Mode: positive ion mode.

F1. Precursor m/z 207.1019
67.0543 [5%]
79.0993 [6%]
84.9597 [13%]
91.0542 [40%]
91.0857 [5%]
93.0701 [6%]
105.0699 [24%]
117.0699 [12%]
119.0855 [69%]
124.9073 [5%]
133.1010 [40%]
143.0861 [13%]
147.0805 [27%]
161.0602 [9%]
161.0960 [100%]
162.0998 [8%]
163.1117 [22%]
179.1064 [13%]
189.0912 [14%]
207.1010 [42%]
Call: The ion is C12H15O3+. (p = 1.00). Eluted at 163 s.

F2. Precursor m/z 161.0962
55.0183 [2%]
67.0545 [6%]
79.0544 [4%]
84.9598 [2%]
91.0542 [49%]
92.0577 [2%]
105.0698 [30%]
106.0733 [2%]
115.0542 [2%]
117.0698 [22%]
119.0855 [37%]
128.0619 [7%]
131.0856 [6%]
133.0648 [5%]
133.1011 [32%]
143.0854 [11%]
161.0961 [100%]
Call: The ion is C11H13O+. (p = 1.00). Eluted at 163 s.

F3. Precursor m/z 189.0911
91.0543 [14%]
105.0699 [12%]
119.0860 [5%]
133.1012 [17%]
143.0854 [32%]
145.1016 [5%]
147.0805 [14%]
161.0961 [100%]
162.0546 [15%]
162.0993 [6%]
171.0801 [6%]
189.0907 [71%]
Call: Fragment formulas: 161.0961 C11H13O+, 143.0854 C11H11+, 133.1012 C10H13+. The ion is C12H13O2+. (p = 1.00). Eluted at 164 s.

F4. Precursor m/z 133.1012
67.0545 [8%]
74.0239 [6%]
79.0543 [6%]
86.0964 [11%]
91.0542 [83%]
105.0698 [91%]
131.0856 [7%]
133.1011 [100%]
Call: Precursor ion composition C10H13+; no structure assigned. Co-elutes with F1, which gives this ion as a fragment: possibly formed in the source. Eluted at 164 s.

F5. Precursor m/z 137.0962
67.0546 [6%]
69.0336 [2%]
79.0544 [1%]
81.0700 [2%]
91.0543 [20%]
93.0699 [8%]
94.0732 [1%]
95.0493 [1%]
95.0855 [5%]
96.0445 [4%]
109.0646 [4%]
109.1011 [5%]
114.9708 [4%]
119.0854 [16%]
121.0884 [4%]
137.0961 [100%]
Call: The ion is C9H13O+. (p = 1.00). Eluted at 164 s.

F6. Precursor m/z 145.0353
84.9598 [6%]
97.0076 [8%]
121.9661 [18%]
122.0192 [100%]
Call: No annotation. Eluted at 165 s.

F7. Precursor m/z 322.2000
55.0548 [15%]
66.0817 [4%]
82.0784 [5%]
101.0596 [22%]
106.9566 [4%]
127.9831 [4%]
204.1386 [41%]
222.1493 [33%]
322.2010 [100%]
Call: Assigned ions: 222.1493 C13H20NO2+, 204.1386 C13H18NO+. The ion is C18H28NO4+. (p = 1.00). Eluted at 168 s.

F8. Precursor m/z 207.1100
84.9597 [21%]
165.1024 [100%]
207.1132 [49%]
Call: The ion is C9H16N2NaO2+. Another ion of the same compound would help confirm this. (p = 0.94). Eluted at 171 s.

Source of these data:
Organism: Rattus
Instrument: Q Exactive
Study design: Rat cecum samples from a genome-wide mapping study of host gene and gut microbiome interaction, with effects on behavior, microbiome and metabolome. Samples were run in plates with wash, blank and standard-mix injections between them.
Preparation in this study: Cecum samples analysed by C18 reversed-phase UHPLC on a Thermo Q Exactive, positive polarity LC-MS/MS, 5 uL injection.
Material: cecum
Method: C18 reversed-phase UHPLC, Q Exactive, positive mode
Dataset: SEED - Rat Cecum
